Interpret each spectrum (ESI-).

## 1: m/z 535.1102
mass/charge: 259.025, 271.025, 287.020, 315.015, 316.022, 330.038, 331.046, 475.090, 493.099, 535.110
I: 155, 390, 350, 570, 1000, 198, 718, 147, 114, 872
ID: The ion is C24H23O14-. Class: Flavonoids. Confidence 1.00. CE 27.5.
Peaks: 535.110: C24H23O14- (precursor) | 493.099: C22H21O13- | 475.090: C22H19O12- | 331.046: C16H11O8- | 330.038: C16H10O8-• | 316.022: C15H8O8-• | 259.025: C13H7O6-

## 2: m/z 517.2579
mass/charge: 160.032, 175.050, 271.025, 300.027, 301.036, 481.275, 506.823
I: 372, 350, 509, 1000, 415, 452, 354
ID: No annotation. CE 27.5.

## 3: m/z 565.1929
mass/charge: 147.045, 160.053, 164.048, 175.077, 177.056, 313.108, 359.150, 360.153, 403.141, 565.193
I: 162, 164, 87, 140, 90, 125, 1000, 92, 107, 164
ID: C27H33O13-; most likely C27H34O13 as [M-H]-. No structure assigned. Class: Lignan glycosides. Confidence 0.96. CE 27.5.
Peaks: 565.193: C27H33O13- (precursor) | 403.141: C21H23O8- | 359.150: C20H23O6- | 313.108: C18H17O5- | 177.056: C10H9O3- | 175.077: C11H11O2- | 160.053: C10H8O2-• | 147.045: C9H7O2-

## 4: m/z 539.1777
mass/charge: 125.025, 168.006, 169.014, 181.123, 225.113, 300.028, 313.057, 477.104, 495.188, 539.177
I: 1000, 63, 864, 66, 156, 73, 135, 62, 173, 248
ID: C25H31O13-; most likely C25H32O13 as [M-H]-. No structure assigned. Confidence 0.87. CE 27.5.
Peaks: 539.177: C25H31O13- (precursor) | 495.188: C24H31O11- | 477.104: C22H21O12- | 313.057: C13H13O9- | 225.113: C12H17O4- | 181.123: C11H17O2- | 169.014: C7H5O5- | 125.025: C6H5O3-

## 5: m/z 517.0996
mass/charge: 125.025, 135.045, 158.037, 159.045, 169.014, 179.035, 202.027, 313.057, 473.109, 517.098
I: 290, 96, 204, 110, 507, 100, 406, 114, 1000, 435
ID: C24H21O13-; most likely C24H22O13 as [M-H]-. No structure assigned. Confidence 1.00. CE 27.5.
Peaks: 517.098: C24H21O13- (precursor) | 473.109: C23H21O11- | 313.057: C13H13O9- | 202.027: C11H6O4-• | 179.035: C9H7O4- | 169.014: C7H5O5- | 159.045: C10H7O2- | 158.037: C10H6O2-• | 135.045: C8H7O2- | 125.025: C6H5O3-
Ranked candidates for C24H22O13 [M-H]-: O=C(OCC1OC(Oc2cc(C(=O)O)c(O)c3ccccc23)C(O)C(O)C1O)c1cc(O)c(O)c(O)c1 (in silico), p=17% | not listed, p=83%

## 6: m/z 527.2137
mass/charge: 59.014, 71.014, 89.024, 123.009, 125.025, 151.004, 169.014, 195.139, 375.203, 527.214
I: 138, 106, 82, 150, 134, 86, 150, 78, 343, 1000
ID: The ion is C25H35O12-. Confidence 1.00. CE 27.5.
Peaks: 527.214: C25H35O12- (precursor) | 375.203: C18H31O8- | 195.139: C12H19O2- | 169.014: C7H5O5- | 125.025: C6H5O3- | 89.024: C3H5O3- | 71.014: C3H3O2- | 59.014: C2H3O2-

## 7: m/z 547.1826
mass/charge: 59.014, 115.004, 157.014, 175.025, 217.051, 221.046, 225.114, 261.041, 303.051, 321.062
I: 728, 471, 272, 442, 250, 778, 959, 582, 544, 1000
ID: The ion is C27H31O12-. Confidence 0.90. CE 27.5.
Peaks: 321.062: C15H13O8- | 303.051: C15H11O7- | 261.041: C13H9O6- | 225.114: C12H17O4- | 221.046: C11H9O5- | 217.051: C12H9O4- | 175.025: C6H7O6- | 157.014: C6H5O5- | 115.004: C4H3O4- | 59.014: C2H3O2-

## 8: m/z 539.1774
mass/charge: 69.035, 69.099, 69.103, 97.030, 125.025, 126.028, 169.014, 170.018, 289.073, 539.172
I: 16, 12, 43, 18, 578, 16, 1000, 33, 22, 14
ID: C25H31O13-; most likely C25H32O13 as [M-H]-. No structure assigned. Confidence 0.92. CE 27.5.
Peaks: 539.172: C25H31O13- (precursor) | 169.014: C7H5O5- | 125.025: C6H5O3-

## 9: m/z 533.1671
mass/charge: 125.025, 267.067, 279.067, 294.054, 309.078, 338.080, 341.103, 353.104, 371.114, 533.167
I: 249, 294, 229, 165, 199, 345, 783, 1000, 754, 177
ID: C26H29O12-; most likely C26H30O12 as [M-H]-. No structure assigned. Class: 2-arylbenzofuran flavonoids. Confidence 0.98. CE 27.5.
Peaks: 533.167: C26H29O12- (precursor) | 371.114: C20H19O7- | 353.104: C20H17O6- | 341.103: C19H17O6- | 338.080: C19H14O6-• | 309.078: C18H13O5- | 294.054: C17H10O5-• | 279.067: C17H11O4- | 267.067: C16H11O4- | 125.025: C6H5O3-
Ranked candidates for C26H30O12 [M-H]-: COc1cc(C2Oc3c(OC)cc(C=CC(=O)OC4OC(CO)C(O)C(O)C4O)cc3C2CO)ccc1O (in silico), p=12% | Aegineoside, COc1cc(C2Oc3c(OC)cc(C=CC(=O)O)cc3C2CO)ccc1OC1OC(CO)C(O)C(O)C1O, p=5% | not listed, p=83%

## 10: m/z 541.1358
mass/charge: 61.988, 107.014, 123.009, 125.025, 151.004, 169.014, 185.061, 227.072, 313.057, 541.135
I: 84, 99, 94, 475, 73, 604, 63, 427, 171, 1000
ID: The ion is C27H25O12-. Class: Stilbenes. Confidence 1.00. CE 27.5.
Peaks: 541.135: C27H25O12- (precursor) | 313.057: C13H13O9- | 227.072: C14H11O3- | 185.061: C12H9O2- | 169.014: C7H5O5- | 125.025: C6H5O3-

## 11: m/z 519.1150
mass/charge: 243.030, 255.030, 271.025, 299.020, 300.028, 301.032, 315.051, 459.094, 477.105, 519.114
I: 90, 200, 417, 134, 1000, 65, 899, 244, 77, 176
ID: The ion is C24H23O13-. Class: Flavonoids. Confidence 1.00. CE 27.5.
Peaks: 519.114: C24H23O13- (precursor) | 477.105: C22H21O12- | 459.094: C22H19O11- | 315.051: C16H11O7- | 300.028: C15H8O7-• | 243.030: C13H7O5-

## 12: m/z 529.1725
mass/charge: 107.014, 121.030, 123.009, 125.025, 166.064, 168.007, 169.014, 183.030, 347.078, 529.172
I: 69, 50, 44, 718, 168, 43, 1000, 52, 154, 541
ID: Best formula C27H30O11 as [M-H]-; not identified further. CE 27.5.
Peaks: 529.172: C27H29O11- (precursor) | 347.078: C17H15O8- | 183.030: C8H7O5- | 169.014: C7H5O5- | 166.064: C9H10O3-• | 125.025: C6H5O3- | 121.030: C7H5O2-

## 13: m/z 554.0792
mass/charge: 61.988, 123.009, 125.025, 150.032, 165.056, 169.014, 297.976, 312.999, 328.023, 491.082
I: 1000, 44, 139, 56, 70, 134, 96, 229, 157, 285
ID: Unknown. CE 27.5.

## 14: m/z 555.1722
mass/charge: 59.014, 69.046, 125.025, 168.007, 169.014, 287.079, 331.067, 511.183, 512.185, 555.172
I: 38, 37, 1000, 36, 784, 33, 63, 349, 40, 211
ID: C25H31O14-; most likely C25H32O14 as [M-H]-. No structure assigned. Confidence 0.97. CE 27.5.
Peaks: 555.172: C25H31O14- (precursor) | 511.183: C24H31O12- | 331.067: C13H15O10- | 169.014: C7H5O5- | 125.025: C6H5O3-

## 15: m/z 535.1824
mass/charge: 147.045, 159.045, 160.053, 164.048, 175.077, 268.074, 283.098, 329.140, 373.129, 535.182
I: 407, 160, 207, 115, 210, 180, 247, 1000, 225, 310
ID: C26H31O12-; most likely C26H32O12 as [M-H]-. No structure assigned. Class: Lignan glycosides. Confidence 0.97. CE 27.5.
Peaks: 535.182: C26H31O12- (precursor) | 373.129: C20H21O7- | 329.140: C19H21O5- | 283.098: C17H15O4- | 268.074: C16H12O4-• | 175.077: C11H11O2- | 164.048: C9H8O3-• | 160.053: C10H8O2-• | 159.045: C10H7O2- | 147.045: C9H7O2-

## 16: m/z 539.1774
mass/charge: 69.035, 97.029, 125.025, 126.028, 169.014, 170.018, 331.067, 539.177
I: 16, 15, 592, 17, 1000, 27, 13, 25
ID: C25H31O13-; most likely C25H32O13 as [M-H]-. No structure assigned. Confidence 0.92. CE 27.5.
Peaks: 539.177: C25H31O13- (precursor) | 169.014: C7H5O5- | 125.025: C6H5O3-

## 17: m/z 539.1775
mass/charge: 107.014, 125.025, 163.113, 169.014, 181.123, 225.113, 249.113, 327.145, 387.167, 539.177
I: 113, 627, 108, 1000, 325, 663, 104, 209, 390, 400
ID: C25H31O13-; most likely C25H32O13 as [M-H]-. No structure assigned. Confidence 0.99. CE 27.5.
Peaks: 539.177: C25H31O13- (precursor) | 387.167: C18H27O9- | 327.145: C16H23O7- | 249.113: C14H17O4- | 225.113: C12H17O4- | 181.123: C11H17O2- | 169.014: C7H5O5- | 163.113: C11H15O- | 125.025: C6H5O3-

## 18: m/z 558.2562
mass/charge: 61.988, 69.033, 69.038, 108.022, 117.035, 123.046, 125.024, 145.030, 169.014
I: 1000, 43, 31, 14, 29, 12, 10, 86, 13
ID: Not annotated. CE 27.5.

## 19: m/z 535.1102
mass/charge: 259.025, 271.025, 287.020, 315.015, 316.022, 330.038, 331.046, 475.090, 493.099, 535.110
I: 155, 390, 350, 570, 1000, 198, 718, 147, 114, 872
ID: The ion is C24H23O14-. Class: Flavonoids. Confidence 1.00. CE 27.5.
Peaks: 535.110: C24H23O14- (precursor) | 493.099: C22H21O13- | 475.090: C22H19O12- | 331.046: C16H11O8- | 330.038: C16H10O8-• | 316.022: C15H8O8-• | 259.025: C13H7O6-

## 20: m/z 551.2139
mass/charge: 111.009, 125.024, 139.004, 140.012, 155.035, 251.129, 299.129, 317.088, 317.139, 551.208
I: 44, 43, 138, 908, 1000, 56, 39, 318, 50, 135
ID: Tentative composition C27H35O12-. Confidence 0.61. CE 27.5.
Peaks: 551.208: C27H35O12- (precursor) | 317.139: C18H21O5- | 317.088: C13H17O9- | 251.129: C14H19O4- | 155.035: C7H7O4- | 140.012: C6H4O4-• | 125.024: C6H5O3- | 111.009: C5H3O3-

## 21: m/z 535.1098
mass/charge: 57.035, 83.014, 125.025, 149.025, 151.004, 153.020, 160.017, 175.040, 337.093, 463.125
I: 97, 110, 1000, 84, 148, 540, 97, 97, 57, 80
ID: C24H23O14-; most likely C24H24O14 as [M-H]-. No structure assigned. Confidence 0.99. CE 27.5.
Peaks: 463.125: C22H23O11- | 337.093: C16H17O8- | 175.040: C10H7O3- | 153.020: C7H5O4- | 149.025: C8H5O3- | 125.025: C6H5O3- | 83.014: C4H3O2- | 57.035: C3H5O-

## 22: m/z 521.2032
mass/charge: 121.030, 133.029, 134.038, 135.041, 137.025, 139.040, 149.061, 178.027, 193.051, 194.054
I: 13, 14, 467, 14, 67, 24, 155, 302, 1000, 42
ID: C26H33O11-; most likely C26H34O11 as [M-H]-. No structure assigned. Confidence 0.99. CE 27.5.
Peaks: 193.051: C10H9O4- | 178.027: C9H6O4-• | 149.061: C9H9O2- | 137.025: C7H5O3- | 134.038: C8H6O2-•

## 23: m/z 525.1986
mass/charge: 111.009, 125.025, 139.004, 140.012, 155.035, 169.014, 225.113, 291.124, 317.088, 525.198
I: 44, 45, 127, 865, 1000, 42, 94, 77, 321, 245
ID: C25H33O12-; most likely C25H34O12 as [M-H]-. No structure assigned. Confidence 0.97. CE 27.5.
Peaks: 525.198: C25H33O12- (precursor) | 317.088: C13H17O9- | 291.124: C16H19O5- | 225.113: C12H17O4- | 169.014: C7H5O5- | 155.035: C7H7O4- | 140.012: C6H4O4-• | 125.025: C6H5O3- | 111.009: C5H3O3-

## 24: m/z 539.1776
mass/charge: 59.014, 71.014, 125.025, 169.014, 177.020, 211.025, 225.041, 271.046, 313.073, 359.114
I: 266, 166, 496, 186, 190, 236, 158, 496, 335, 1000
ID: C25H31O13-; most likely C25H32O13 as [M-H]-. No structure assigned. Confidence 0.99. CE 27.5.
Peaks: 359.114: C19H19O7- | 313.073: C17H13O6- | 271.046: C11H11O8- | 225.041: C10H9O6- | 211.025: C9H7O6- | 177.020: C9H5O4- | 169.014: C7H5O5- | 125.025: C6H5O3- | 71.014: C3H3O2- | 59.014: C2H3O2-
Ranked candidates for C25H32O13 [M-H]-: CC(C=CCC1C(=O)CCC1CC(=O)O)OC1OC(COC(=O)c2cc(O)c(O)c(O)c2)C(O)C(O)C1O, p=18% | O=C(O)CC1CCC(=O)C1CC=CCCOC1OC(COC(=O)c2cc(O)c(O)c(O)c2)C(O)C(O)C1O, p=13% | not listed, p=69%

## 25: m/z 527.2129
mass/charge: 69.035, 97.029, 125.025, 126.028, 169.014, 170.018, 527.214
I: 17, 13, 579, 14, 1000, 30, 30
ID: C25H35O12-; most likely C25H36O12 as [M-H]-. No structure assigned. Confidence 0.97. CE 27.5.
Peaks: 527.214: C25H35O12- (precursor) | 169.014: C7H5O5- | 125.025: C6H5O3-

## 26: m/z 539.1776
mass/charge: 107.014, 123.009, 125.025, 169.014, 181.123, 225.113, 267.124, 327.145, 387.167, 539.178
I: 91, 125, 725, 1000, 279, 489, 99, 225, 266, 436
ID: C25H31O13-; most likely C25H32O13 as [M-H]-. No structure assigned. Confidence 1.00. CE 27.5.
Peaks: 539.178: C25H31O13- (precursor) | 387.167: C18H27O9- | 327.145: C16H23O7- | 267.124: C14H19O5- | 225.113: C12H17O4- | 181.123: C11H17O2- | 169.014: C7H5O5- | 125.025: C6H5O3-

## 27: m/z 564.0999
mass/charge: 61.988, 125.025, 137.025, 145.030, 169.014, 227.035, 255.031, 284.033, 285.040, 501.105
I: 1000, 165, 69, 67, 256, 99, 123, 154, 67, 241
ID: Unassigned. CE 27.5.

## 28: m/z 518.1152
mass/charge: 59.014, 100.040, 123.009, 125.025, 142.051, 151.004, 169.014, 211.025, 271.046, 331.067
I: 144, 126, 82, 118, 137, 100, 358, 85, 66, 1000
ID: Formula only (level 4): C20H25NO15, [M-H]-. CE 27.5.
Peaks: 331.067: C13H15O10- | 271.046: C11H11O8- | 211.025: C9H7O6- | 169.014: C7H5O5- | 142.051: C6H8NO3- | 125.025: C6H5O3- | 100.040: C4H6NO2- | 59.014: C2H3O2-

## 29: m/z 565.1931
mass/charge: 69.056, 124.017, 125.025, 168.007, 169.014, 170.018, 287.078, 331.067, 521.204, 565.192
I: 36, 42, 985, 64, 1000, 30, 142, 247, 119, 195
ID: C27H33O13-; most likely C27H34O13 as [M-H]-. No structure assigned. Confidence 0.87. CE 27.5.
Peaks: 565.192: C27H33O13- (precursor) | 521.204: C26H33O11- | 331.067: C13H15O10- | 287.078: C12H15O8- | 169.014: C7H5O5- | 125.025: C6H5O3-

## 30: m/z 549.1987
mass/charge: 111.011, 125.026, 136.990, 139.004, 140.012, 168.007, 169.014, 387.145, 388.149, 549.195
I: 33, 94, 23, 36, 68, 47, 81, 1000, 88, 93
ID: No annotation. CE 27.5.

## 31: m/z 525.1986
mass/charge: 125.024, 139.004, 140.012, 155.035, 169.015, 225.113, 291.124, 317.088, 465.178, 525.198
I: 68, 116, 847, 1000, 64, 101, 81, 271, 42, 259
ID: C25H33O12-; most likely C25H34O12 as [M-H]-. No structure assigned. Confidence 0.97. CE 27.5.
Peaks: 525.198: C25H33O12- (precursor) | 465.178: C23H29O10- | 317.088: C13H17O9- | 291.124: C16H19O5- | 225.113: C12H17O4- | 169.015: C7H5O5- | 155.035: C7H7O4- | 140.012: C6H4O4-• | 125.024: C6H5O3-

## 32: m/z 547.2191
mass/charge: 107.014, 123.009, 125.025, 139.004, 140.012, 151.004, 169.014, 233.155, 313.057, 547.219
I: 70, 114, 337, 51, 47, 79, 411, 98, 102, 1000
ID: The ion is C28H35O11-. Confidence 0.99. CE 27.5.
Peaks: 547.219: C28H35O11- (precursor) | 313.057: C13H13O9- | 233.155: C15H21O2- | 169.014: C7H5O5- | 140.012: C6H4O4-• | 125.025: C6H5O3-

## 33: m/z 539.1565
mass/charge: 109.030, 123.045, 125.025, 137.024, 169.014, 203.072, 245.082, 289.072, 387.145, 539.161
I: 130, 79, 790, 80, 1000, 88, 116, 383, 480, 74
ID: C28H27O11-; most likely C28H28O11 as [M-H]-. No structure assigned. Confidence 0.99. CE 27.5.
Peaks: 539.161: C28H27O11- (precursor) | 387.145: C21H23O7- | 289.072: C15H13O6- | 245.082: C14H13O4- | 203.072: C12H11O3- | 169.014: C7H5O5- | 137.024: C7H5O3- | 125.025: C6H5O3- | 123.045: C7H7O2- | 109.030: C6H5O2-

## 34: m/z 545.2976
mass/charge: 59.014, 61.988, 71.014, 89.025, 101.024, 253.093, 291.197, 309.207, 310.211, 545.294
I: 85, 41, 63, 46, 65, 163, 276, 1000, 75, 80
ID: C27H45O11-; most likely C27H46O11 as [M-H]-. No structure assigned. Confidence 0.94. CE 27.5.
Peaks: 545.294: C27H45O11- (precursor) | 309.207: C18H29O4- | 291.197: C18H27O3- | 253.093: C9H17O8- | 101.024: C4H5O3- | 89.025: C3H5O3- | 71.014: C3H3O2- | 59.014: C2H3O2-

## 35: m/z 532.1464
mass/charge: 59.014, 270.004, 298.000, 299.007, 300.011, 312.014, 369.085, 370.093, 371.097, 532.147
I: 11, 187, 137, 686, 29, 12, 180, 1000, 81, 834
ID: Unassigned. CE 27.5.

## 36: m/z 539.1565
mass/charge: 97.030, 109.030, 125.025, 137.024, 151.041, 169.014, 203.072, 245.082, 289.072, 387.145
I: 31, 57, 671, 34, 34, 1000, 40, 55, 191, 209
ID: C28H27O11-; most likely C28H28O11 as [M-H]-. No structure assigned. Confidence 0.99. CE 27.5.
Peaks: 387.145: C21H23O7- | 289.072: C15H13O6- | 245.082: C14H13O4- | 203.072: C12H11O3- | 169.014: C7H5O5- | 125.025: C6H5O3- | 109.030: C6H5O2-

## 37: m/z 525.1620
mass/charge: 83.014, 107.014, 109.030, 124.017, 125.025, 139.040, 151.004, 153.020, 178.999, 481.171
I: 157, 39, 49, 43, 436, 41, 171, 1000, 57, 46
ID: C24H29O13-; most likely C24H30O13 as [M-H]-. No structure assigned. Confidence 0.99. CE 27.5.
Peaks: 481.171: C23H29O11- | 153.020: C7H5O4- | 139.040: C7H7O3- | 125.025: C6H5O3- | 109.030: C6H5O2- | 83.014: C4H3O2-
Ranked candidates for C24H30O13 [M-H]-: CC(C)(O)C1CC=C(C(=O)OCC2OC(Oc3cc(O)c(C(=O)C(=O)O)c(O)c3)C(O)C(O)C2O)CC1 (in silico), p=14% | not listed, p=86%

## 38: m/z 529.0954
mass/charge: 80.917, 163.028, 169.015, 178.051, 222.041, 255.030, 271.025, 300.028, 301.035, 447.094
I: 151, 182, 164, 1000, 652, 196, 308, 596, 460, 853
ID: No annotation. CE 27.5.

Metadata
Study organism: Persicaria chinensis
Acquired on: Q Exactive
Study: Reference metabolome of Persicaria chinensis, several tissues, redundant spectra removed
